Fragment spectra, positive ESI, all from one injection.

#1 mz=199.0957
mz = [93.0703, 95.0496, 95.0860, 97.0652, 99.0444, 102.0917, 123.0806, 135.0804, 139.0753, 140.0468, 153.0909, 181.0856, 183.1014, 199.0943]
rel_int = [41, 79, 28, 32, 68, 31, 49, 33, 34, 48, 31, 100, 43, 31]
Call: C10H15O4+; most likely C10H14O4 as [M+H]+. No structure assigned. Observed at 76 s.

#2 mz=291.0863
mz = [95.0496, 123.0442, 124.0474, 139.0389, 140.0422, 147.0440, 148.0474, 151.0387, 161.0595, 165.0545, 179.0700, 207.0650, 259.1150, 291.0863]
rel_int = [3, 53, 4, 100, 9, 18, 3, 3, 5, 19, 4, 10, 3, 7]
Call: Putatively epicatechin (C15H14O6, [M+H]+): Oc1cc(O)c2c(c1)OC(c1ccc(O)c(O)c1)C(O)C2 The spectrum does not separate it from 3`,4,4`,5,7-Pentahydroxyflavan (Oc1cc(O)c2c(c1)OC(c1ccc(O)c(O)c1)CC2O). Observed at 69 s.

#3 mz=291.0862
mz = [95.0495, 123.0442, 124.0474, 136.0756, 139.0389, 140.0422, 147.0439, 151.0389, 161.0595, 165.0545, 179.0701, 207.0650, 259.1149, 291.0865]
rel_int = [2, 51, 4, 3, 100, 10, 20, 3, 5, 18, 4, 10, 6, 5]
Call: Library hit: epicatechin; C15H14O6; [M+H]+; Oc1cc(O)c2c(c1)OC(c1ccc(O)c(O)c1)C(O)C2. Ambiguous: 3`,4,4`,5,7-Pentahydroxyflavan (Oc1cc(O)c2c(c1)OC(c1ccc(O)c(O)c1)CC2O) fits too. Observed at 81 s.

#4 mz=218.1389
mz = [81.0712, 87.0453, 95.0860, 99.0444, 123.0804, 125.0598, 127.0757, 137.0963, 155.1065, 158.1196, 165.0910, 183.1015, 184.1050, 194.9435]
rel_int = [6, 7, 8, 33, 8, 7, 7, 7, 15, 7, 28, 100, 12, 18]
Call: C10H20NO4+; most likely C10H16O4 as [M+NH4]+. No structure assigned. Observed at 68 s.
Candidates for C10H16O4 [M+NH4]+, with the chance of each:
  6,9-dioxo-decanoic acid, CC(=O)CCC(=O)CCCCC(=O)O 0.17
  not listed 0.83

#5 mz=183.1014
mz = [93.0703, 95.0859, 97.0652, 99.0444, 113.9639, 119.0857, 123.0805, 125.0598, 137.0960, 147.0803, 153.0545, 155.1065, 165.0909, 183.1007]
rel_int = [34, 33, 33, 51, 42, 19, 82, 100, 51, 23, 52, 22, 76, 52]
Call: Composition C10H15O3+; not identified further. Observed at 79 s.

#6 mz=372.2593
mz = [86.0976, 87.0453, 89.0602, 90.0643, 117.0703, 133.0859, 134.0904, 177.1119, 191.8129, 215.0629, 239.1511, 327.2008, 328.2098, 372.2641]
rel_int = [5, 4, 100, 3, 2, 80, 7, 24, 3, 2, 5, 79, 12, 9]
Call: C16H38NO8+; most likely C16H34O8 as [M+NH4]+. No structure assigned. Observed at 75 s.
Candidates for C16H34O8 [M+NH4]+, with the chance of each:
  CCOCCOCCOCCOCCOCCOCCOCCO 0.20
  not listed 0.80

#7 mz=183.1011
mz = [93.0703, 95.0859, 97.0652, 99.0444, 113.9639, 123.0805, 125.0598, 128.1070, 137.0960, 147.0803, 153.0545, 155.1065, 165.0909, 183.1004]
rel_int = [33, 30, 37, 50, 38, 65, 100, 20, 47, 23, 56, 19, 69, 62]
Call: Composition C10H15O3+; not identified further. Observed at 73 s.

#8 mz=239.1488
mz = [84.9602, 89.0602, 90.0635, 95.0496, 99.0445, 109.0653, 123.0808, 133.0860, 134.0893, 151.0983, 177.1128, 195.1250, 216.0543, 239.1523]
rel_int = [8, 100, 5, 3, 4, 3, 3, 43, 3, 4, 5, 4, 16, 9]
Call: Composition C10H23O6+; not identified further. Likely class: Organooxygen compounds. Possibly formed in the source. Observed at 66 s.

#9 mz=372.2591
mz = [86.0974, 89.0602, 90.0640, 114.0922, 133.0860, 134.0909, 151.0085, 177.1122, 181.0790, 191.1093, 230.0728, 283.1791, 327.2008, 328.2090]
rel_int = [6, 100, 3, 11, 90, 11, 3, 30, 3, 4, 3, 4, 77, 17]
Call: C16H38NO8+; most likely C16H34O8 as [M+NH4]+. No structure assigned. Likely class: Organooxygen compounds. Observed at 69 s.
Candidates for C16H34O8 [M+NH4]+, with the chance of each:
  CCOCCOCCOCCOCCOCCOCCOCCO 0.30
  not listed 0.70

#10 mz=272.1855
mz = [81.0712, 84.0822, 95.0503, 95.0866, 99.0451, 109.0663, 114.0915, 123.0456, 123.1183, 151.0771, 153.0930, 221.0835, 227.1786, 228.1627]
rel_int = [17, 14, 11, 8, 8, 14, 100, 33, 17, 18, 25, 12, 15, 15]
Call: Not annotated. Observed at 70 s.

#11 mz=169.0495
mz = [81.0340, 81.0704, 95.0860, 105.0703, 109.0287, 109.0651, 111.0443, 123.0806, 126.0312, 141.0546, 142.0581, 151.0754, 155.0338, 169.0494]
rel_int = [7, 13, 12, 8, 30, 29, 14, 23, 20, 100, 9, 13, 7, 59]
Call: Composition C8H9O4+; not identified further. Observed at 84 s.

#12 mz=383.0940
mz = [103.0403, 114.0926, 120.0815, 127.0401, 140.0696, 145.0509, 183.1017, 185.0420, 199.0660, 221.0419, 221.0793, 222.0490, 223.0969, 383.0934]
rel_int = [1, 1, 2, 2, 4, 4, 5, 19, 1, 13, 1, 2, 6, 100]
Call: Composition C15H20NaO10+; not identified further. Observed at 63 s.

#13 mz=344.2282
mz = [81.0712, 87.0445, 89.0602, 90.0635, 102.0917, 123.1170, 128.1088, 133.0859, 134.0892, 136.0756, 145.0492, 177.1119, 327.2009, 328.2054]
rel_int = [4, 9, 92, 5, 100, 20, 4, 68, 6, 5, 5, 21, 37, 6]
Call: Composition C14H34NO8+; not identified further. Likely class: Organooxygen compounds. Observed at 73 s.

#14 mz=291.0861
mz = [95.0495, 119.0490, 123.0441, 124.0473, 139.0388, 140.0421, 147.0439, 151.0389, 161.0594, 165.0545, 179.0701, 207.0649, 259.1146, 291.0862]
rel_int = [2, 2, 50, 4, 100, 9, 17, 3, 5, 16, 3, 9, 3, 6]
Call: Level 2: epicatechin | C15H14O6 | [M+H]+ | Oc1cc(O)c2c(c1)OC(c1ccc(O)c(O)c1)C(O)C2 Ambiguous: 3`,4,4`,5,7-Pentahydroxyflavan (Oc1cc(O)c2c(c1)OC(c1ccc(O)c(O)c1)CC2O) fits too. Observed at 63 s.

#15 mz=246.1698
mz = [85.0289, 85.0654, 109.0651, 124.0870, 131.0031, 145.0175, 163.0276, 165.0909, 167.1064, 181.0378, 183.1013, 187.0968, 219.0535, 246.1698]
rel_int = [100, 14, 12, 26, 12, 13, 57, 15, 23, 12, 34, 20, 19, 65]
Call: Composition C12H24NO4+; not identified further. Observed at 83 s.

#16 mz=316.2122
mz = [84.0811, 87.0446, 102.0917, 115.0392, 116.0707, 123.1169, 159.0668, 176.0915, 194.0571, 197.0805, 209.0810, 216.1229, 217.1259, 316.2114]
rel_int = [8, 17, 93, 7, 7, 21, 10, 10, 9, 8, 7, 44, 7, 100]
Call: C16H30NO5+; most likely C16H29NO5 as [M+H]+. No structure assigned. Observed at 78 s.
Candidates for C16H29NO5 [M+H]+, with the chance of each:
  COC(=O)CCC(=O)OCCN1C(C)(C)CC(O)CC1(C)C 0.45
  C=C(CC(=O)OC)OOCCN1C(C)(C)CC(O)CC1(C)C 0.05
  not listed 0.50

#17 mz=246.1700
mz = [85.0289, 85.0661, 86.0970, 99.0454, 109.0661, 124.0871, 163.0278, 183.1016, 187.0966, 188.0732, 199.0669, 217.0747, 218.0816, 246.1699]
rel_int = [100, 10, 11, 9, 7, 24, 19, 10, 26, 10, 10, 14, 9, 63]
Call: Composition C12H24NO4+; not identified further. Observed at 65 s.

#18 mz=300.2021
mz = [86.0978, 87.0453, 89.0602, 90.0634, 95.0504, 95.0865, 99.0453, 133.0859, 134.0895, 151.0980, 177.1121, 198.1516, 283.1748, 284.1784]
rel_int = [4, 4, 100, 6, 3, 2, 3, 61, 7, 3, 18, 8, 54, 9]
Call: [M+NH4]+ of C12H26O7: Hexaethylene glycol, OCCOCCOCCOCCOCCOCCO. Observed at 79 s.
Candidates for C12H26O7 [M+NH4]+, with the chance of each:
  Hexaethylene glycol, OCCOCCOCCOCCOCCOCCO 0.92
  not listed 0.08

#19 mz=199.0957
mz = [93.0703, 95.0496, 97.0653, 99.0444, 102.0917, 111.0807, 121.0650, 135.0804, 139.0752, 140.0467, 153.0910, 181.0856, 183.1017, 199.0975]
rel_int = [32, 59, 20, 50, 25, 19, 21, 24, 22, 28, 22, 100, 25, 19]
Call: C10H15O4+; most likely C10H14O4 as [M+H]+. No structure assigned. Observed at 82 s.

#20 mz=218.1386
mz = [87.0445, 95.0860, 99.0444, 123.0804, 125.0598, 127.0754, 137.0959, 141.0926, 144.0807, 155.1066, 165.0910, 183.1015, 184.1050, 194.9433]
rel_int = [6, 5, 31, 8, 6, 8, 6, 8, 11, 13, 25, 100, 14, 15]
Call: C10H20NO4+; most likely C10H16O4 as [M+NH4]+. No structure assigned. Observed at 74 s.
Candidates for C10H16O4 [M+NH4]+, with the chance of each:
  6,9-dioxo-decanoic acid, CC(=O)CCC(=O)CCCCC(=O)O 0.17
  not listed 0.83

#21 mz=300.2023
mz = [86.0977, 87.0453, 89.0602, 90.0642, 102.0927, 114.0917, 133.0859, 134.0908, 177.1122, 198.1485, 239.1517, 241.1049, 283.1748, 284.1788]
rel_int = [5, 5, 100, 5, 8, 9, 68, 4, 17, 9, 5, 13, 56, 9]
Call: [M+NH4]+ of C12H26O7: Hexaethylene glycol, OCCOCCOCCOCCOCCOCCO. Likely class: Organooxygen compounds. Observed at 67 s.
Candidates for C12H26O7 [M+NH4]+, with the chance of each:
  Hexaethylene glycol, OCCOCCOCCOCCOCCOCCO 0.91
  not listed 0.09

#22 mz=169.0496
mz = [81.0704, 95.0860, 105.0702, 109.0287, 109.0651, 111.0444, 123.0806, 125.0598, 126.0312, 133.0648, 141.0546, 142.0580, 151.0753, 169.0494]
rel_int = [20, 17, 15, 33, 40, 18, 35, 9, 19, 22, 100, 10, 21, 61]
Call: C8H9O4+; most likely C8H8O4 as [M+H]+. No structure assigned. Observed at 78 s.
Candidates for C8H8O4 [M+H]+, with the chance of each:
  2,6-Dimethoxyquinone, COC1=CC(=O)C=C(OC)C1=O 0.18
  2,5-Dimethoxy-1,4-benzoquinone, COC1=CC(=O)C(OC)=CC1=O 0.14
  4,5-dimethoxycyclohexa-3,5-diene-1,2-dione, COC1=CC(=O)C(=O)C=C1OC 0.05
  3,5-dimethoxycyclohexa-3,5-diene-1,2-dione, COC1=CC(=O)C(=O)C(OC)=C1 0.04
  not listed 0.59

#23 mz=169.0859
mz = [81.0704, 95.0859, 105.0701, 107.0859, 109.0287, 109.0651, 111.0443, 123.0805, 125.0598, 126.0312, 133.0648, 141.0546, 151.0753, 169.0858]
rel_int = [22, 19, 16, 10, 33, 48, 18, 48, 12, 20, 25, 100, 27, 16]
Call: Composition C9H13O3+; not identified further. Observed at 76 s.

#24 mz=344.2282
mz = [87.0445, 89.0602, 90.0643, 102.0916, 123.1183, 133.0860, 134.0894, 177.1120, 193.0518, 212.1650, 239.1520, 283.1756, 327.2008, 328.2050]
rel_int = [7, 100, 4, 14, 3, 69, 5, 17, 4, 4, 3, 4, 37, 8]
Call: [M+NH4]+ of C14H30O8: heptaethylene glycol, OCCOCCOCCOCCOCCOCCOCCO. Likely class: Organooxygen compounds. Observed at 78 s.
Candidates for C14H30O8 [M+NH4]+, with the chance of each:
  heptaethylene glycol, OCCOCCOCCOCCOCCOCCOCCO 0.95
  not listed 0.05

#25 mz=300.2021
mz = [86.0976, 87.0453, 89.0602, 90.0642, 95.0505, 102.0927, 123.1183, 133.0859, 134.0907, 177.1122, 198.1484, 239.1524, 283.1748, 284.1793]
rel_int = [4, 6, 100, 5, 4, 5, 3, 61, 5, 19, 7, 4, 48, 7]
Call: [M+NH4]+ of C12H26O7: Hexaethylene glycol, OCCOCCOCCOCCOCCOCCO. Observed at 73 s.
Candidates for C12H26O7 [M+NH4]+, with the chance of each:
  Hexaethylene glycol, OCCOCCOCCOCCOCCOCCO 0.92
  not listed 0.08

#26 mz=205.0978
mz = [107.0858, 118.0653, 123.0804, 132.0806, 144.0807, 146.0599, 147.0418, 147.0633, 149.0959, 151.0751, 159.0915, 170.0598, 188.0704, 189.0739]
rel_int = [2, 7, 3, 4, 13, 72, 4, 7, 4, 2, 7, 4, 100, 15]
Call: Level 2: Tryptophan | C11H12N2O2 | [M+H]+ | c1(CC(N)C(=O)O)c[nH]c2ccccc12 The isomer O=C(O)CNCc1c[nH]c2ccccc12 fits about as well. Observed at 72 s.

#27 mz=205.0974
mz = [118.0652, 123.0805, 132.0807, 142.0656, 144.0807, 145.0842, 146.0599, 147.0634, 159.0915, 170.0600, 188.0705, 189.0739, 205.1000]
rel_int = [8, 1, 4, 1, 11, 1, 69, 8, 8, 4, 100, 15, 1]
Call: C11H12N2O2, seen as [M+H]+. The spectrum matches Tryptophan, c1cccc2c(CC(N)C(=O)O)c[nH]c12 (MSI level 2). Could also be O=C(O)CNCc1c[nH]c2ccccc12. Observed at 61 s.

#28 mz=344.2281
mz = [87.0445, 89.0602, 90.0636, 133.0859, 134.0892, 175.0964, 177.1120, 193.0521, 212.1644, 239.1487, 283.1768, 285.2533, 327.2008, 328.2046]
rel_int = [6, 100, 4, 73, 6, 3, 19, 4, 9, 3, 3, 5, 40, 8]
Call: [M+NH4]+ of C14H30O8: heptaethylene glycol, OCCOCCOCCOCCOCCOCCOCCO. Likely class: Organooxygen compounds. Observed at 84 s.
Candidates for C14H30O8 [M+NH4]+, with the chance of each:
  heptaethylene glycol, OCCOCCOCCOCCOCCOCCOCCO 0.95
  not listed 0.05

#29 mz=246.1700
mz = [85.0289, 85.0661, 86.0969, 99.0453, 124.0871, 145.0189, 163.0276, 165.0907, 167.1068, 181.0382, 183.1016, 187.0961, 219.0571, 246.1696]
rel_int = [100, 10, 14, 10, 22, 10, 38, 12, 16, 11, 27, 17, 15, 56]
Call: Composition C12H24NO4+; not identified further. Observed at 77 s.

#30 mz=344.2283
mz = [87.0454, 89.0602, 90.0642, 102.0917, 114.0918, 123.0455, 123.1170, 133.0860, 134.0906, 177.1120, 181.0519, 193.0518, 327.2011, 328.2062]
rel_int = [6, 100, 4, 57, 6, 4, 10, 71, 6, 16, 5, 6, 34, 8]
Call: Composition C14H34NO8+; not identified further. Observed at 67 s.

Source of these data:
Source given for the study: environmental samples
Instrument: Q-Exactive
Preparation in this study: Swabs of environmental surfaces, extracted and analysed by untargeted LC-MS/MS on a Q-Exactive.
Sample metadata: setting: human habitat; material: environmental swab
Title: MS Human Habitat Group 2
MassIVE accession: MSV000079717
